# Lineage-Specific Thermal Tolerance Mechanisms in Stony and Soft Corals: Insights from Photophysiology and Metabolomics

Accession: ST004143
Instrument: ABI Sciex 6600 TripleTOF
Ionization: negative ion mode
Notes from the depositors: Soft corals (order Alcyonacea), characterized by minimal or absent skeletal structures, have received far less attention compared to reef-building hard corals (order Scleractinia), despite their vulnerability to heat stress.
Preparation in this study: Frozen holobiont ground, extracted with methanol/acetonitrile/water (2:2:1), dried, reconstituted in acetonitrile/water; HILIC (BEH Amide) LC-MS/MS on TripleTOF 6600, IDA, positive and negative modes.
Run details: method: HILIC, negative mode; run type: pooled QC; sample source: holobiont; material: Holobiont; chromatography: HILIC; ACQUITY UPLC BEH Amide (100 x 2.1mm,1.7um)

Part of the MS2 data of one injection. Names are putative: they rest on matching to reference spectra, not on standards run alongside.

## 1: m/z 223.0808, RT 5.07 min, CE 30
59.014		100 C2H3O2-
90.973		12
99.004		11
186.913		9
Identity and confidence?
The ion is C8H15O7-.

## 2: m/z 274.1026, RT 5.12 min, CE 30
61.988		41
70.029		22 C3H4NO-
73.040		49 C2H5N2O-
96.008		23 C4H2NO2-
97.043		38
114.018		41 C4H4NO3-
115.051		100 C4H7N2O2-
117.929		22
131.046		44 C4H7N2O3-
211.030		23
Annotation?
The ion is C10H16N3O6-. Likely class: Carboxylic acids and derivatives.

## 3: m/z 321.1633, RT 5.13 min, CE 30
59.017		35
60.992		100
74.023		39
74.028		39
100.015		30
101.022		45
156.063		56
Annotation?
No confident match or formula.

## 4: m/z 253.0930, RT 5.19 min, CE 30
59.014		100 C2H3O2-
71.015		29 C3H3O2-
83.014		31 C4H3O2-
85.029		47 C4H5O2-
89.025		64 C3H5O3-
91.040		32 C3H7O3-
101.024		51 C4H5O3-
174.937		45
What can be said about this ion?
The ion is C9H17O8-.
Structure candidates, most likely first: 2-(alpha-galactosyl)glycerol, OCC(CO)OC1OC(CO)C(O)C(O)C1O as [M-H]- (0.25); OCC(O)COC1OC(CO)C(O)C(O)C1O as [M-H]- (0.16); Eleutheroside C, CCOC1OC(CO)C(O)C(O)C1O as [M+HCOO]- (0.03); not listed (0.56)

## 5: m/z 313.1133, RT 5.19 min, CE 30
59.015		95 C2H3O2-
71.015		32
73.032		23
89.025		100 C3H5O3-
101.024		58 C4H5O3-
119.034		36 C4H7O4-
161.043		37
161.055		22
253.085		30
253.100		58
What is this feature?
C11H21O10-; most likely C9H18O8 as [M+CH3COO]-. No structure assigned.
Structure candidates for C9H18O8 [M+CH3COO]-, most likely first: OCC(O)COC1OC(CO)C(O)C(O)C1O (0.27); 2-(alpha-galactosyl)glycerol, OCC(CO)OC1OC(CO)C(O)C(O)C1O (0.12); 3-(2,3-dihydroxypropoxy)-6-(hydroxymethyl)oxane-2,4,5-triol, OCC(O)COC1C(O)OC(CO)C(O)C1O (0.07); 6-(2,3-dihydroxypropoxymethyl)oxane-2,3,4,5-tetrol, OCC(O)COCC1OC(O)C(O)C(O)C1O (0.04); CC(O)(CO)OC1OC(CO)C(O)C(O)C1O (0.03); not listed (0.47)

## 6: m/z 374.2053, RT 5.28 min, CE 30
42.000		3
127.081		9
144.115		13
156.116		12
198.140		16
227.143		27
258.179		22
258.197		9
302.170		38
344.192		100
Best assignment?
Unknown.

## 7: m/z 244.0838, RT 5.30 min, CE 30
41.005		7 C2HO-
71.015		7 C3H3O2-
110.063		6
121.031		7
122.038		11
123.048		7
127.066		9
150.057		100 C8H8NO2- (loss of C2H6O4)
167.058		54
185.068		8
Which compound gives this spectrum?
C10H14NO6-; most likely C10H15NO6 as [M-H]-. No structure assigned.
Structure candidates for C10H15NO6 [M-H]-, most likely first: COC1CC2C(=O)NC(CO)(C(=O)O)C2(C)O1 (0.07); Mycosporine glycine, COC1=C(NCC(=O)O)CC(O)(CO)CC1=O (0.06); not listed (0.87)

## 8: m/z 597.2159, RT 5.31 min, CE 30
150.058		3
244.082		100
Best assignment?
No confident match or formula.

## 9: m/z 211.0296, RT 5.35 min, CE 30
57.975		100 CNS-
72.010		5 C2H2NO2-
98.007		26 C4H4NS-
111.000		6
113.018		10 C4H5N2S- (loss of C3H2N2O2)
123.001		28 C5H3N2S- (loss of C2H4N2O2)
124.019		18
137.007		21
140.028		25 C5H6N3S- (loss of C2HNO2)
150.013		49 C6H4N3S- (loss of CH3NO2)
Best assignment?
C7H7N4O2S-; most likely C7H8N4O2S as [M-H]-. No structure assigned.

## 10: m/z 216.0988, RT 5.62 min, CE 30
58.031		22 C2H4NO-
74.024		67 C2H4NO2-
87.056		100 C3H7N2O-
99.006		39
112.040		83 C5H6NO2-
145.063		47 C5H9N2O3- (loss of C3H5NO)
Annotation?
C8H14N3O4-; most likely C8H15N3O4 as [M-H]-. No structure assigned. Likely class: Carboxylic acids and derivatives.
Structure candidates for C8H15N3O4 [M-H]-, most likely first: Alanyl-l-glutamine, CC(N)C(=O)NC(CCC(N)=O)C(=O)O (0.29); 2-[[2-(2-aminobutanoylamino)acetyl]amino]acetic acid, CCC(N)C(=O)NCC(=O)NCC(=O)O (0.04); not listed (0.67)

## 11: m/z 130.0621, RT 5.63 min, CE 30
40.008		3
41.015		100
42.035		3
88.039		100 C3H6NO2- (loss of CH2N2)
Best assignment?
The ion is C4H8N3O2-. Likely class: Carboxylic acids and derivatives.

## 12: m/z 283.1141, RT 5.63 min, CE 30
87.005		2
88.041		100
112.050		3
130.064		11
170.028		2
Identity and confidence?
Unknown.

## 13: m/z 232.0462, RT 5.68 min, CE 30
41.999		100 CNO-
61.987		3
82.032		6
84.047		28 C4H6NO-
128.036		11 C5H6NO3-
What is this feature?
Level 4: C8H11NO7 | [M-H]-.

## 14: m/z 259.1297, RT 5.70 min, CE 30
59.016		12
61.988		3
82.031		2
127.053		3
128.036		26 C5H6NO3-
129.106		14
130.087		100 C6H12NO2-
171.154		13
223.101		18
What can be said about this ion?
The ion is C11H19N2O5-. Likely class: Carboxylic acids and derivatives.

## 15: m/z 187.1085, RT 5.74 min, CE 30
41.999		55 CNO-
42.035		9 C2H4N-
42.040		14
58.030		100 C2H4NO-
59.012		44 C2H3O2-
115.089		76
115.094		15
145.099		26 C6H13N2O2- (loss of C2H2O)
Which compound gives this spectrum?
C8H15N2O3-; most likely C8H16N2O3 as [M-H]-. No structure assigned. Likely class: Carboxylic acids and derivatives.
Structure candidates for C8H16N2O3 [M-H]-, most likely first: 3-(3-acetamidopropylamino)propanoic acid, CC(=O)NCCCNCCC(=O)O (0.39); N-alpha-acetyllysine, CC(=O)NC(CCCCN)C(=O)O (0.05); not listed (0.56)

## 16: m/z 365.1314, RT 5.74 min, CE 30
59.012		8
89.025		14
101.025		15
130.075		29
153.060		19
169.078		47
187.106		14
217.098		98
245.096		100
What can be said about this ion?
Unassigned.

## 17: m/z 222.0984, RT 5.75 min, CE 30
57.035		21 C3H5O-
58.006		50
59.014		3
60.993		100 CHO3-
73.030		2
83.015		2
87.008		8 C3H3O3-
102.032		7
130.051		2
145.072		2
Identity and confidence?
Best ion formula, uncertain: C8H16NO6-.

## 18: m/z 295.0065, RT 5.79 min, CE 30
42.000		2
59.018		2
64.953		11 HS2-
70.029		42 C3H4NO-
86.027		7
102.000		52 C3H4NOS-
114.020		100 C4H4NO3-
120.009		7
148.008		17 C4H6NO3S-
Which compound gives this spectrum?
C8H11N2O6S2-; most likely C8H12N2O6S2 as [M-H]-. No structure assigned. Likely class: Carboxylic acids and derivatives.
Structure candidates for C8H12N2O6S2 [M-H]-, most likely first: O=CNC(CSSCC(NC=O)C(=O)O)C(=O)O (0.48); O=CNC(CSSCC(C=O)NC(=O)O)C(=O)O (0.12); NC(CSSCC(C(=O)O)N(C=O)C=O)C(=O)O (0.06); not listed (0.34)

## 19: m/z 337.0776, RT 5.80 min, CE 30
99.008		6 C4H3O3-
113.024		8 C5H5O3-
113.995		11
127.005		4
129.021		8
157.014		13 C6H5O5-
169.015		4
174.017		78
277.056		88 C10H13O9- (loss of C2H4O2)
337.079		100 C12H17O11- (precursor)
Which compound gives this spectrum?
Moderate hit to ascorbyl glucoside, O=C1OC(C(O)CO)C(O)=C1OC1OC(CO)C(O)C(O)C1O; C12H18O11 as [M-H]-. The formula is firmer than the structure. Compound class: Lipids and lipid-like molecules > Fatty Acyls.

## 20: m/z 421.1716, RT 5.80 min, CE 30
127.047		9
127.057		6
128.035		100 C5H6NO3-
145.057		28
164.070		82
170.092		18 C7H12N3O2-
238.085		8
256.097		35 C15H14NO3-
275.107		63
287.093		18
Which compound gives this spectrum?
The ion is C19H25N4O7-.

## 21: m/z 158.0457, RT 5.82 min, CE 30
59.017		17
60.016		6
61.970		6
68.051		2
71.014		100 C3H3O2- (loss of C3H5NO2)
101.976		5
114.056		38 C5H8NO2- (loss of CO2)
Annotation?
C6H8NO4-; most likely C6H9NO4 as [M-H]-. No structure assigned. Likely class: Carboxylic acids and derivatives.

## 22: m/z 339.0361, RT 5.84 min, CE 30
114.971		15
122.976		100 C2H3O4S-
144.958		33
164.985		24 C4H5O5S-
174.939		16
174.963		24
196.921		22
204.981		64 C6H5O6S-
246.984		19
272.998		15
Identity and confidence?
C9H16NaO10S-; most likely C9H18O10S as [M+Na-2H]-. No structure assigned. This ion alone may not settle the call.

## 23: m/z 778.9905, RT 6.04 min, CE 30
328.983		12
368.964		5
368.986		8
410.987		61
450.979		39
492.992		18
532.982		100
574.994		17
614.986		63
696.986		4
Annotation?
No confident match or formula.

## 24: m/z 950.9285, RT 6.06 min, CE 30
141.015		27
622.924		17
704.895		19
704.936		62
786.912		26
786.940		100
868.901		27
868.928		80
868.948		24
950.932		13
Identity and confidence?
Unassigned.

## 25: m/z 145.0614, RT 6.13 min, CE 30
41.004		3 C2HO-
41.999		100 CNO-
56.995		19
58.030		5 C2H4NO- (loss of C3H5NO2)
60.993		16
74.025		5 C2H4NO2- glycinate
84.044		5 C4H6NO- (loss of CH3NO2)
109.041		2
127.052		6 C5H7N2O2- (loss of H2O)
What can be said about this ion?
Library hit: Glutamine; C5H10N2O3; [M-H]-; N=C(O)CCC(N)C(=O)O. (Carboxylic acids and derivatives)

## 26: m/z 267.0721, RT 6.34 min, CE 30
59.014		30 C2H3O2-
64.953		15
73.030		21 C3H5O2-
74.007		28
75.009		22 C2H3O3-
87.008		30 C3H3O3-
89.025		26 C3H5O3-
105.019		100 C3H5O4-
237.066		14
267.070		31 C9H15O9- (precursor)
What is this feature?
C9H15O9-; most likely C9H16O9 as [M-H]-. No structure assigned.

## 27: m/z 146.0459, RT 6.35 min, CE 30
41.999		3 CNO-
43.006		4
54.035		6
61.991		8
74.025		7 C2H4NO2- glycinate
85.033		6
102.056		100 C4H8NO2- (loss of CO2)
128.038		20
What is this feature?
[M-H]-, C5H9NO4, NC(CCC(=O)O)C(=O)O, glutamic acid [level 2]. Belongs to Organic acids and derivatives > Carboxylic acids and derivatives.

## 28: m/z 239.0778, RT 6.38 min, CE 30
59.014		100 C2H3O2-
87.009		5 C3H3O3-
161.047		10
What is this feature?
The ion is C8H15O8-. Likely class: Organooxygen compounds.
Structure candidates for C6H12O6 [M+CH3COO]-, most likely first: myo-Inositol, OC1C(O)C(O)C(O)C(O)C1O (0.30); not listed (0.70)

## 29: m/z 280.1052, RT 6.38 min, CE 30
60.045		12 C2H6NO-
72.994		33 C2HO3-
73.029		7 C3H5O2-
114.055		82 C5H8NO2-
116.035		12 C4H6NO3-
132.067		53 C5H10NO3-
144.066		28 C6H10NO3-
147.030		79 C5H7O5-
155.945		10
208.083		100 C7H14NO6- (loss of C3H4O2)
Best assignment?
The ion is C10H18NO8-.

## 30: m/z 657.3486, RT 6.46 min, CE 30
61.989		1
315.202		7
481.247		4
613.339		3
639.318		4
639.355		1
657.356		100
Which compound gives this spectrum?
Unassigned.

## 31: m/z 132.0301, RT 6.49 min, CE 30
41.004		3
41.999		7 CNO- (loss of C3H6O3)
42.037		2
43.004		6
59.017		3
71.014		38 C3H3O2- (loss of CH3NO2)
72.009		8 C2H2NO2- (loss of C2H4O2)
88.041		100 C3H6NO2- (loss of CO2)
What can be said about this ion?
Best structure, with high confidence: Aspartic acid, NC(CC(=O)O)C(=O)O (C4H7NO4, [M-H]-). Likely class: Carboxylic acids and derivatives.
Structure candidates for C4H7NO4 [M-H]-, most likely first: Aspartic acid, NC(CC(=O)O)C(=O)O (0.92); not listed (0.08)

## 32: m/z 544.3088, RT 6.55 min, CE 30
229.130		4
471.224		5 C18H32N8O5P- (loss of C4H11N)
480.244		4 C21H35N7O4P- (loss of CH8N2O)
497.275		7 C21H38N8O4P- (loss of CH5NO)
500.284		9 C20H39N9O4P- (loss of C2H4O)
509.263		2
514.300		49 C21H41N9O4P- (loss of CH2O)
526.305		6 C22H41N9O4P- (loss of H2O)
527.284		6 C22H40N8O5P- (loss of NH3)
544.306		100 C22H43N9O5P- (precursor)
Annotation?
Formula only (level 4): C22H44N9O5P, [M-H]-.

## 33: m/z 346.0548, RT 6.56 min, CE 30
61.989		2
78.959		11 O3P-
134.049		29
211.001		100
Annotation?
The ion is C10H13N5O7P-. Likely class: Purine nucleotides.

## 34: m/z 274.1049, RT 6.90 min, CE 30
42.001		5
84.044		5 C4H6NO-
101.071		5 C4H9N2O-
109.041		10 C5H5N2O-
127.053		71
128.034		71 C5H6NO3-
130.049		13 C5H8NO3-
135.056		13 C7H7N2O-
145.061		100 C5H9N2O3-
194.091		17
Best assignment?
The ion is C10H16N3O6-. Likely class: Carboxylic acids and derivatives.

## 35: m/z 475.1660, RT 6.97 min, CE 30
59.016		3
71.016		3
89.024		12 C3H5O3-
119.034		5 C4H7O4-
131.035		3
161.043		8
179.053		10
235.084		4
253.090		14 C9H17O8-
415.143		100 C15H27O13- (loss of C2H4O2)
Annotation?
C17H31O15-; most likely C15H28O13 as [M+CH3COO]-. No structure assigned. Likely class: Glycerolipids.
Structure candidates for C15H28O13 [M+CH3COO]-, most likely first: OCC1OC(OCC(O)COC2OC(CO)C(O)C(O)C2O)C(O)C(O)C1O (0.08); OCC(O)C(O)C1OC(CO)C(OC2OC(CO)C(O)C(O)C2O)C(O)C1O (0.03); not listed (0.89)

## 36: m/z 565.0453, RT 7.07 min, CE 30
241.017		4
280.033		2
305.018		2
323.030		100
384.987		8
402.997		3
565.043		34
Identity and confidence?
Level 2: Uridine diphosphate glucose | C15H24N2O17P2 | [M-H]- | O(C1OC(CO)C(O)C(O)C1O)P(=O)(O)OP(=O)(O)OCC1OC(n2ccc(=O)[nH]c2=O)C(O)C1O Regioisomers cannot be ruled out by MS2. (Pyrimidine nucleotides)

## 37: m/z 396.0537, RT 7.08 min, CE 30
86.025		11 C3H4NO2-
102.002		13 C3H4NOS-
114.022		30
120.012		7 C3H6NO2S-
128.035		100 C5H6NO3-
169.062		18 C7H9N2O3-
171.077		23 C7H11N2O3-
185.035		8
215.064		31 C12H11N2S-
249.050		8 C11H9N2O5-
Which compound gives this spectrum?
C12H18N3O8S2-; most likely C12H19N3O8S2 as [M-H]-. No structure assigned. Likely class: Carboxylic acids and derivatives.
Structure candidates for C12H19N3O8S2 [M-H]-, most likely first: NC(CCC(=O)NC(CSSCC(NC=O)C(=O)O)C(=O)O)C(=O)O (in silico) (0.16); not listed (0.84)

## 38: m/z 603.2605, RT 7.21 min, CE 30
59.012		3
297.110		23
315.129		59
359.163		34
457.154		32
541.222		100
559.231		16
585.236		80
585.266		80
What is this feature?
No annotation.

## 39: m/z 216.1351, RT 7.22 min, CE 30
59.012		10
61.990		57
70.028		12 C3H4NO-
87.056		60 C3H7N2O-
126.908		27
136.042		28
145.097		100 C6H13N2O2- (loss of C3H5NO)
154.051		18
155.118		54 C8H15N2O- (loss of CH3NO2)
172.142		34
Best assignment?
The ion is C9H18N3O3-. Likely class: Carboxylic acids and derivatives.

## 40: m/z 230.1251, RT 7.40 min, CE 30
41.015		29
58.042		17
59.015		14
61.989		25
73.040		40 C2H5N2O-
127.092		19
131.083		100 C5H11N2O2- (loss of C3H5N3O)
144.113		54 C6H14N3O- (loss of C2H2N2O2)
173.102		22
188.109		48
Best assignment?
The ion is C8H16N5O3-. Likely class: Carboxylic acids and derivatives.
